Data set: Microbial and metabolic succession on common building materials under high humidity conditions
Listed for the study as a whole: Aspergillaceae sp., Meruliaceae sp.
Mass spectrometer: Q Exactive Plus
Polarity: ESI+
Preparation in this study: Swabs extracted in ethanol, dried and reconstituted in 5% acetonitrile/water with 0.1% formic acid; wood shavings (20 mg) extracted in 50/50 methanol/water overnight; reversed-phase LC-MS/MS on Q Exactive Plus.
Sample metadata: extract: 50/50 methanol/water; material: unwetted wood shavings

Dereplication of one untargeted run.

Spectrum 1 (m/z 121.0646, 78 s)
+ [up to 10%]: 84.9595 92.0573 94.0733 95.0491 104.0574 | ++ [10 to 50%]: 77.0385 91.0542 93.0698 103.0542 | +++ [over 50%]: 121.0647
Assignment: Ion formula C8H9O+; adduct and structure open. Estimated probability 1.00.
Peak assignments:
- m/z 121.0647 C8H9O+ precursor
- m/z 103.0542 C8H7+ (loss of H2O)
- m/z 95.0491 C6H7O+ (loss of C2H2)
- m/z 93.0698 C7H9+ (loss of CO)
- m/z 91.0542 C7H7+ (loss of CH2O)
- m/z 77.0385 C6H5+ (loss of C2H4O)

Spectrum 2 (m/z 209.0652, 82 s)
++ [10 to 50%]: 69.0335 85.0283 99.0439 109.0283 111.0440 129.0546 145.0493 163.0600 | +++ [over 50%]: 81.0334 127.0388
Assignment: Ion formula C7H13O7+; adduct and structure open. Estimated probability 1.00.
Peak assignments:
- m/z 163.0600 C6H11O5+ (loss of CH2O2)
- m/z 145.0493 C6H9O4+ (loss of CH2O2 + H2O)
- m/z 129.0546 C6H9O3+ (loss of CH4O4)
- m/z 127.0388 C6H7O3+ (loss of CH6O4)
- m/z 111.0440 C6H7O2+ (loss of CH6O5)
- m/z 109.0283 C6H5O2+
- m/z 99.0439 C5H7O2+
- m/z 85.0283 C4H5O2+
- m/z 81.0334 C5H5O+
- m/z 69.0335 C4H5O+

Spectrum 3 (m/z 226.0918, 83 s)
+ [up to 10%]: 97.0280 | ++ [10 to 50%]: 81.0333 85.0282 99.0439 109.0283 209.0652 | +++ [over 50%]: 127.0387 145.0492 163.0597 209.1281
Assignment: C7H16NO7+; most likely C7H12O7 as [M+NH4]+. No structure assigned. Estimated probability 1.00.
Peak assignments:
- m/z 209.0652 C7H13O7+ (loss of NH3)
- m/z 163.0597 C6H11O5+ (loss of CH5NO2)
- m/z 145.0492 C6H9O4+ (loss of CH7NO3)
- m/z 127.0387 C6H7O3+ (loss of CH9NO4)
- m/z 109.0283 C6H5O2+
- m/z 99.0439 C5H7O2+
- m/z 97.0280 C5H5O2+
- m/z 85.0282 C4H5O2+
- m/z 81.0333 C5H5O+
Possible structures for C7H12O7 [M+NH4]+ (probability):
- (2,3,4,5,6-pentahydroxycyclohexyl) formate, O=COC1C(O)C(O)C(O)C(O)C1O 25%
- none of these 75%

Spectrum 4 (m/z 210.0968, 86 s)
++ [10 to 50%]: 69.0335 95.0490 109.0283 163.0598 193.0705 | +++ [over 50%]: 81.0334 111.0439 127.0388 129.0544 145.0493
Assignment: C7H16NO6+; most likely C7H12O6 as [M+NH4]+. No structure assigned. Estimated probability 1.00.
Peak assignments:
- m/z 193.0705 C7H13O6+ (loss of NH3)
- m/z 163.0598 C6H11O5+ (loss of CH5NO)
- m/z 145.0493 C6H9O4+ (loss of CH7NO2)
- m/z 129.0544 C6H9O3+ (loss of CH7NO3)
- m/z 127.0388 C6H7O3+ (loss of CH9NO3)
- m/z 111.0439 C6H7O2+ (loss of CH9NO4)
- m/z 109.0283 C6H5O2+
- m/z 95.0490 C6H7O+
- m/z 81.0334 C5H5O+
- m/z 69.0335 C4H5O+
Possible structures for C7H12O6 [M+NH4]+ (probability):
- Quinic acid, O=C(O)C1(O)CC(O)C(O)C(O)C1 44%
- 4,5-dihydroxy-6-(hydroxymethyl)oxane-2-carboxylic acid, O=C(O)C1CC(O)C(O)C(CO)O1 6%
- 5-(hydroxymethyl)-6,8-dioxabicyclo[3.2.1]octane-2,3,4-triol, OCC12OCC(O1)C(O)C(O)C2O 6%
- 4,5-dihydroxy-3-(hydroxymethyl)oxane-3-carboxylic acid, O=C(O)C1(CO)COCC(O)C1O 5%
- 3a,4,5,6,7,7a-hexahydro-1,3-benzodioxole-4,5,6,7-tetrol, OC1C(O)C(O)C2OCOC2C1O 4%
- none of these 35%

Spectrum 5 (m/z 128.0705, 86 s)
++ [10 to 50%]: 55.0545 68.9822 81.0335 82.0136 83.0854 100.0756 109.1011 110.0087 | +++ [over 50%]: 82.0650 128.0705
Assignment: Ion formula C6H10NO2+; adduct and structure open. Estimated probability 1.00.
Peak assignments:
- m/z 128.0705 C6H10NO2+ precursor
- m/z 100.0756 C5H10NO+ (loss of CO)
- m/z 82.0650 C5H8N+ (loss of CH2O2)
- m/z 81.0335 C5H5O+ (loss of CH5NO)
- m/z 55.0545 C4H7+ (loss of C2H3NO2)

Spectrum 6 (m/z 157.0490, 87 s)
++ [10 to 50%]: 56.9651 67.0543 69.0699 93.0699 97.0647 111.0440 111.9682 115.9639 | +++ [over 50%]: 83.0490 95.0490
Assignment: Ion formula C7H9O4+; adduct and structure open. Possibly formed in the source. Estimated probability 1.00.
Peak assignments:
- m/z 111.0440 C6H7O2+ (loss of CH2O2)
- m/z 95.0490 C6H7O+ (loss of CH2O3)
- m/z 83.0490 C5H7O+ (loss of C2H2O3)
- m/z 69.0699 C5H9+ (loss of C2O4)
- m/z 67.0543 C5H7+ (loss of C2H2O4)

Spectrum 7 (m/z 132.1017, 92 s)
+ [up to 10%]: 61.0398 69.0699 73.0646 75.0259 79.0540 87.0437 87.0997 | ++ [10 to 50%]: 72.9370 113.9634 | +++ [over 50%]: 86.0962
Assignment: C6H14NO2+; most likely C6H13NO2 as [M+H]+. No structure assigned. Class: Carboxylic acids and derivatives. Estimated probability 0.97.
Peak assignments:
- m/z 87.0437 C4H7O2+ (loss of C2H7N)
- m/z 86.0962 C5H12N+ (loss of CH2O2)
- m/z 79.0540 C6H7+ (loss of 2 H2O + NH3)
- m/z 73.0646 C4H9O+ (loss of C2H5NO)
- m/z 69.0699 C5H9+ (loss of CH5NO2)
Possible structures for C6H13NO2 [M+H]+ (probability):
- Leucine, CC(C)CC(N)C(=O)O 25%
- Isoleucine, CCC(C)C(N)C(=O)O 11%
- Norleucine, CCCCC(N)C(=O)O 3%
- none of these 61%

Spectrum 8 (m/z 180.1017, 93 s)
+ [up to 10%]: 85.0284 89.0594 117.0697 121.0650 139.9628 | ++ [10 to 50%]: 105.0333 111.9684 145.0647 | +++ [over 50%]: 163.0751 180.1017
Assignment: Ion formula C10H14NO2+; adduct and structure open. Class: Tetrahydroisoquinolines. Estimated probability 1.00.
Peak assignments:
- m/z 180.1017 C10H14NO2+ precursor
- m/z 163.0751 C10H11O2+ (loss of NH3)
- m/z 145.0647 C10H9O+ (loss of H2O + NH3)
- m/z 121.0650 C8H9O+ (loss of C2H5NO)
- m/z 117.0697 C9H9+ (loss of CH5NO2)
- m/z 105.0333 C7H5O+ (loss of C3H9NO)
- m/z 85.0284 C4H5O2+ (loss of C6H9N)

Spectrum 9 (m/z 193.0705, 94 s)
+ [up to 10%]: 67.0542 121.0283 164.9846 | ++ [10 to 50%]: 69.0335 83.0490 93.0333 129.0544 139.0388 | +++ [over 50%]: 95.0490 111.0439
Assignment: [M+H]+ of Quinic acid (C7H12O6); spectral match. O=C(O)C1(O)CC(O)C(O)C(O)C1. Compound class: Organic oxygen compounds / Organooxygen compounds.
Peak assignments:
- m/z 139.0388 C7H7O3+ (loss of 3 H2O)
- m/z 129.0544 C6H9O3+ (loss of CH2O2 + H2O)
- m/z 121.0283 C7H5O2+ (loss of H8O4)
- m/z 111.0439 C6H7O2+ (loss of CH6O4)
- m/z 95.0490 C6H7O+ (loss of CH6O5)
- m/z 93.0333 C6H5O+
- m/z 83.0490 C5H7O+
- m/z 69.0335 C4H5O+
- m/z 67.0542 C5H7+

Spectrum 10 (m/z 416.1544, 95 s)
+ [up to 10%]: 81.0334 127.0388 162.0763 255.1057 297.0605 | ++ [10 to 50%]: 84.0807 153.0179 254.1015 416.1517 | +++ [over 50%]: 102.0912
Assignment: Ion formula probably C18H26NO10+. Estimated probability 0.61.
Peak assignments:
- m/z 416.1517 C18H26NO10+ precursor
- m/z 297.0605 C13H13O8+
- m/z 254.1015 C12H16NO5+
- m/z 162.0763 C6H12NO4+
- m/z 153.0179 C7H5O4+
- m/z 127.0388 C6H7O3+
- m/z 102.0912 C5H12NO+
- m/z 84.0807 C5H10N+

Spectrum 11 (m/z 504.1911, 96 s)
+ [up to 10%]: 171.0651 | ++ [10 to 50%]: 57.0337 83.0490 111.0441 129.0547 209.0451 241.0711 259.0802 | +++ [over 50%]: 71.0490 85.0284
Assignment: C18H34NO15+; most likely C18H30O15 as [M+NH4]+. No structure assigned. Class: Organooxygen compounds. Estimated probability 0.98.
Peak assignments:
- m/z 259.0802 C11H15O7+
- m/z 241.0711 C11H13O6+
- m/z 171.0651 C8H11O4+
- m/z 129.0547 C6H9O3+
- m/z 111.0441 C6H7O2+
- m/z 85.0284 C4H5O2+
- m/z 83.0490 C5H7O+
- m/z 71.0490 C4H7O+
- m/z 57.0337 C3H5O+

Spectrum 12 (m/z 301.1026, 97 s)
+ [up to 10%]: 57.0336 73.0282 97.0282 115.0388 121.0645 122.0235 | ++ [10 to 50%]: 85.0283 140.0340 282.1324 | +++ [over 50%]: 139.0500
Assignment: C12H17N2O7+; most likely C12H16N2O7 as [M+H]+. No structure assigned. Estimated probability 0.96.
Peak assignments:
- m/z 140.0340 C6H6NO3+
- m/z 139.0500 C6H7N2O2+
- m/z 121.0645 C8H9O+
- m/z 115.0388 C5H7O3+
- m/z 97.0282 C5H5O2+
- m/z 85.0283 C4H5O2+
- m/z 73.0282 C3H5O2+
- m/z 57.0336 C3H5O+

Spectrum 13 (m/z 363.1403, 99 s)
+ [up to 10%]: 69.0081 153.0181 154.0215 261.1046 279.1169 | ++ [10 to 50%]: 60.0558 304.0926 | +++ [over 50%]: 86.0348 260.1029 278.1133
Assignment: Unknown.

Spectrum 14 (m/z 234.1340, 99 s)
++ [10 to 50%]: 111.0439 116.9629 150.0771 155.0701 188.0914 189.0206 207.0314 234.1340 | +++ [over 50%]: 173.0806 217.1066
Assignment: Ion formula C10H20NO5+; adduct and structure open. Estimated probability 1.00.
Peak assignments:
- m/z 234.1340 C10H20NO5+ precursor
- m/z 217.1066 C10H17O5+ (loss of NH3)
- m/z 188.0914 C8H14NO4+ (loss of C2H6O)
- m/z 173.0806 C8H13O4+ (loss of C2H7NO)
- m/z 155.0701 C8H11O3+ (loss of C2H9NO2)
- m/z 111.0439 C6H7O2+

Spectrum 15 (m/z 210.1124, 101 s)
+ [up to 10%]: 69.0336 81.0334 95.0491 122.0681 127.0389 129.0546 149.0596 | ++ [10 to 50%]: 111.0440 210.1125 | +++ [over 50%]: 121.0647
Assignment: Ion formula C11H16NO3+; adduct and structure open. Estimated probability 1.00.
Peak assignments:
- m/z 210.1125 C11H16NO3+ precursor
- m/z 149.0596 C9H9O2+ (loss of C2H7NO)
- m/z 129.0546 C6H9O3+ (loss of C5H7N)
- m/z 127.0389 C6H7O3+ (loss of C5H9N)
- m/z 121.0647 C8H9O+ (loss of C3H7NO2)
- m/z 111.0440 C6H7O2+ (loss of C5H9NO)
- m/z 95.0491 C6H7O+
- m/z 81.0334 C5H5O+
- m/z 69.0336 C4H5O+

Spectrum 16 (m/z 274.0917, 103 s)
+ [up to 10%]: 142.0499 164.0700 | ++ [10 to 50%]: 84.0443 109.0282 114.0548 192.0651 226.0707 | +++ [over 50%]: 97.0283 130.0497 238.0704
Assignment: Ion formula C11H16NO7+; adduct and structure open. Class: Carboxylic acids and derivatives. Estimated probability 0.99.
Peak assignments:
- m/z 238.0704 C11H12NO5+ (loss of 2 H2O)
- m/z 226.0707 C10H12NO5+ (loss of CH4O2)
- m/z 192.0651 C10H10NO3+ (loss of CH6O4)
- m/z 164.0700 C9H10NO2+
- m/z 142.0499 C6H8NO3+
- m/z 130.0497 C5H8NO3+
- m/z 114.0548 C5H8NO2+
- m/z 109.0282 C6H5O2+
- m/z 97.0283 C5H5O2+
- m/z 84.0443 C4H6NO+
Possible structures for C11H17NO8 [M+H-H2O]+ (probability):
- N-Fructosyl pyroglutamate, O=C(O)C1CCC(=O)N1CC1(O)OC(CO)C(O)C1O 12%
- O=C(O)C1CCC(=O)N1CC1(O)OCC(O)C(O)C1O 7%
- O=C(CN1C(=O)CCC1C(=O)O)C(O)C(O)C(O)CO 4%
- none of these 77%

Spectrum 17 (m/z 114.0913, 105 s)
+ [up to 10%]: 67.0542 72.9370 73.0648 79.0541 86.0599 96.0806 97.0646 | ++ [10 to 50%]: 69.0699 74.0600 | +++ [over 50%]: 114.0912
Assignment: Ion formula C6H12NO+; adduct and structure open. Estimated probability 1.00.
Peak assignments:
- m/z 114.0912 C6H12NO+ precursor
- m/z 97.0646 C6H9O+ (loss of NH3)
- m/z 96.0806 C6H10N+ (loss of H2O)
- m/z 86.0599 C4H8NO+ (loss of C2H4)
- m/z 79.0541 C6H7+ (loss of H2O + NH3)
- m/z 74.0600 C3H8NO+ (loss of C3H4)
- m/z 73.0648 C4H9O+ (loss of C2H3N)
- m/z 69.0699 C5H9+ (loss of CH3NO)
- m/z 67.0542 C5H7+ (loss of CH5NO)

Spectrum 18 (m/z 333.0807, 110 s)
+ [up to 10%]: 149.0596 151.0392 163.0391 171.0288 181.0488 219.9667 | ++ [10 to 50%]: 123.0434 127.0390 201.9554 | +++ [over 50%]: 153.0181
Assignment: C13H17O10+; most likely C13H16O10 as [M+H]+. No structure assigned. Estimated probability 0.94.
Peak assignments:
- m/z 163.0391 C9H7O3+
- m/z 153.0181 C7H5O4+
- m/z 149.0596 C9H9O2+
- m/z 127.0390 C6H7O3+
- m/z 123.0434 C7H7O2+

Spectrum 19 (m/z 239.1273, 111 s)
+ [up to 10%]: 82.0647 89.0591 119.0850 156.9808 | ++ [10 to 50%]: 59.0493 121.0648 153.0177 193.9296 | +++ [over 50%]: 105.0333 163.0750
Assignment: C13H19O4+; most likely C13H18O4 as [M+H]+. No structure assigned. Estimated probability 0.94.
Peak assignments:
- m/z 163.0750 C10H11O2+ (loss of C3H8O2)
- m/z 153.0177 C7H5O4+ (loss of C6H14)
- m/z 121.0648 C8H9O+
- m/z 119.0850 C9H11+
- m/z 105.0333 C7H5O+
- m/z 89.0591 C4H9O2+
- m/z 59.0493 C3H7O+
Possible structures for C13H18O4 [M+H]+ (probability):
- 2-[2-(2-methoxyethoxy)ethoxy]-1-phenylethanone, COCCOCCOCC(=O)c1ccccc1 14%
- 1-(2-hydroxypropoxy)propan-2-yl benzoate, CC(O)COCC(C)OC(=O)c1ccccc1 9%
- none of these 77%

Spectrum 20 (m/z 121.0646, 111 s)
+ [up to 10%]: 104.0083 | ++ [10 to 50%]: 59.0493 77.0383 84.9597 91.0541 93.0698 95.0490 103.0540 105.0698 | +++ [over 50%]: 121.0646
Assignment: Ion formula C8H9O+; adduct and structure open. Possibly formed in the source. Estimated probability 1.00.
Peak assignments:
- m/z 121.0646 C8H9O+ precursor
- m/z 103.0540 C8H7+ (loss of H2O)
- m/z 95.0490 C6H7O+ (loss of C2H2)
- m/z 93.0698 C7H9+ (loss of CO)
- m/z 91.0541 C7H7+ (loss of CH2O)
- m/z 77.0383 C6H5+ (loss of C2H4O)

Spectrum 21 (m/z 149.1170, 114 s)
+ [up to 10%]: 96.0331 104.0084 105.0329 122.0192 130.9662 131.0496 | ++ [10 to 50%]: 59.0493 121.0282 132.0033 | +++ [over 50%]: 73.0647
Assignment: C7H17O3+; most likely C7H16O3 as [M+H]+. No structure assigned. Class: Organooxygen compounds. Estimated probability 0.97.
Peak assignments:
- m/z 73.0647 C4H9O+ (loss of C3H8O2)
- m/z 59.0493 C3H7O+ (loss of C4H10O2)

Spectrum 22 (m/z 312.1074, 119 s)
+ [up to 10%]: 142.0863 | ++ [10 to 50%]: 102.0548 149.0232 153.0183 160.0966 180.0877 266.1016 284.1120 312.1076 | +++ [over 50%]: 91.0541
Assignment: Ion formula C14H18NO7+; adduct and structure open. Estimated probability 0.99.
Peak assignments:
- m/z 312.1076 C14H18NO7+ precursor
- m/z 284.1120 C13H18NO6+ (loss of CO)
- m/z 266.1016 C13H16NO5+ (loss of CH2O2)
- m/z 160.0966 C7H14NO3+
- m/z 153.0183 C7H5O4+
- m/z 149.0232 C8H5O3+
- m/z 142.0863 C7H12NO2+
- m/z 102.0548 C4H8NO2+
- m/z 91.0541 C7H7+

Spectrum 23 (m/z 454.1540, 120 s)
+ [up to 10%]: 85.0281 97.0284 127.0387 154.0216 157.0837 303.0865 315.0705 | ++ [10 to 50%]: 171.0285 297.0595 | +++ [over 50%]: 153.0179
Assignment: No annotation.

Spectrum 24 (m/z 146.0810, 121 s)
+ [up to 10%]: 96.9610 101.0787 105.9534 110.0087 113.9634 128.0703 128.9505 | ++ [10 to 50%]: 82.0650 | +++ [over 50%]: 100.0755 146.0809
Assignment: C6H12NO3+; most likely C6H11NO3 as [M+H]+. No structure assigned. Class: Carboxylic acids and derivatives. Estimated probability 0.98.
Peak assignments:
- m/z 146.0809 C6H12NO3+ precursor
- m/z 100.0755 C5H10NO+ (loss of CH2O2)
- m/z 82.0650 C5H8N+ (loss of CH2O2 + H2O)
Possible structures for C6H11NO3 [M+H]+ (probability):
- CN1CC(O)CC1C(=O)O 7%
- O=C(O)C1CCC(O)CN1 6%
- none of these 87%

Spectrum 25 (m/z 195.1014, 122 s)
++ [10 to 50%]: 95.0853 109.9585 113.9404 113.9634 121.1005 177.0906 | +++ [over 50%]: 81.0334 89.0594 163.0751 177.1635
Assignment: C11H15O3+; most likely C11H14O3 as [M+H]+. No structure assigned. Estimated probability 0.90.
Peak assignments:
- m/z 177.0906 C11H13O2+ (loss of H2O)
- m/z 163.0751 C10H11O2+ (loss of CH4O)
- m/z 121.1005 C9H13+ (loss of C2H2O3)
- m/z 95.0853 C7H11+
- m/z 81.0334 C5H5O+

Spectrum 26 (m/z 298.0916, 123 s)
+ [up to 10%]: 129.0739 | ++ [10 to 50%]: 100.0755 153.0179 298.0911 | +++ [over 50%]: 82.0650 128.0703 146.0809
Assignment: C13H16NO7+; most likely C13H15NO7 as [M+H]+. No structure assigned. Estimated probability 0.86.
Peak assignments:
- m/z 298.0911 C13H16NO7+ precursor
- m/z 153.0179 C7H5O4+
- m/z 146.0809 C6H12NO3+
- m/z 128.0703 C6H10NO2+
- m/z 100.0755 C5H10NO+
- m/z 82.0650 C5H8N+

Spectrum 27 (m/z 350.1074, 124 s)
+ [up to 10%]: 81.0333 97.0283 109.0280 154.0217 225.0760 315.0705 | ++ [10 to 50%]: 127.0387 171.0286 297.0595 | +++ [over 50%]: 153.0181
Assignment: Ion formula C13H20NO10+; adduct and structure open. Class: Benzene and substituted derivatives. Estimated probability 0.99.
Peak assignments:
- m/z 297.0595 C13H13O8+ (loss of 2 H2O + NH3)
- m/z 225.0760 C11H13O5+
- m/z 171.0286 C7H7O5+
- m/z 153.0181 C7H5O4+
- m/z 127.0387 C6H7O3+
- m/z 109.0280 C6H5O2+
- m/z 81.0333 C5H5O+

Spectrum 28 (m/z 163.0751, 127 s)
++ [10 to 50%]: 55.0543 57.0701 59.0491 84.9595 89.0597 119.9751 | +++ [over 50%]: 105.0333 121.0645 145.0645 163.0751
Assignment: Ion formula C10H11O2+; adduct and structure open. Estimated probability 1.00.
Peak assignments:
- m/z 163.0751 C10H11O2+ precursor
- m/z 145.0645 C10H9O+ (loss of H2O)
- m/z 121.0645 C8H9O+ (loss of C2H2O)
- m/z 105.0333 C7H5O+ (loss of C3H6O)
- m/z 59.0491 C3H7O+
- m/z 55.0543 C4H7+

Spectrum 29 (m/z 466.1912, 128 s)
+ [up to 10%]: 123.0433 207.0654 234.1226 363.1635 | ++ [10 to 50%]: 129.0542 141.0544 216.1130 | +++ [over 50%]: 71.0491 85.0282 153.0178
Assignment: C19H32NO12+; most likely C19H28O12 as [M+NH4]+. No structure assigned. Class: Organooxygen compounds. Estimated probability 0.95.
Peak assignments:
- m/z 363.1635 C16H27O9+
- m/z 207.0654 C11H11O4+
- m/z 153.0178 C7H5O4+
- m/z 141.0544 C7H9O3+
- m/z 129.0542 C6H9O3+
- m/z 123.0433 C7H7O2+
- m/z 85.0282 C4H5O2+
- m/z 71.0491 C4H7O+

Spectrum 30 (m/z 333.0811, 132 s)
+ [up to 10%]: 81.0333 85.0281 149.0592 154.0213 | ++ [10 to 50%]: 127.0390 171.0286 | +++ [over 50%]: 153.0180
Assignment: C13H17O10+; most likely C13H16O10 as [M+H]+. No structure assigned. Estimated probability 0.98.
Peak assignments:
- m/z 171.0286 C7H7O5+
- m/z 153.0180 C7H5O4+
- m/z 149.0592 C9H9O2+
- m/z 127.0390 C6H7O3+
- m/z 85.0281 C4H5O2+
- m/z 81.0333 C5H5O+
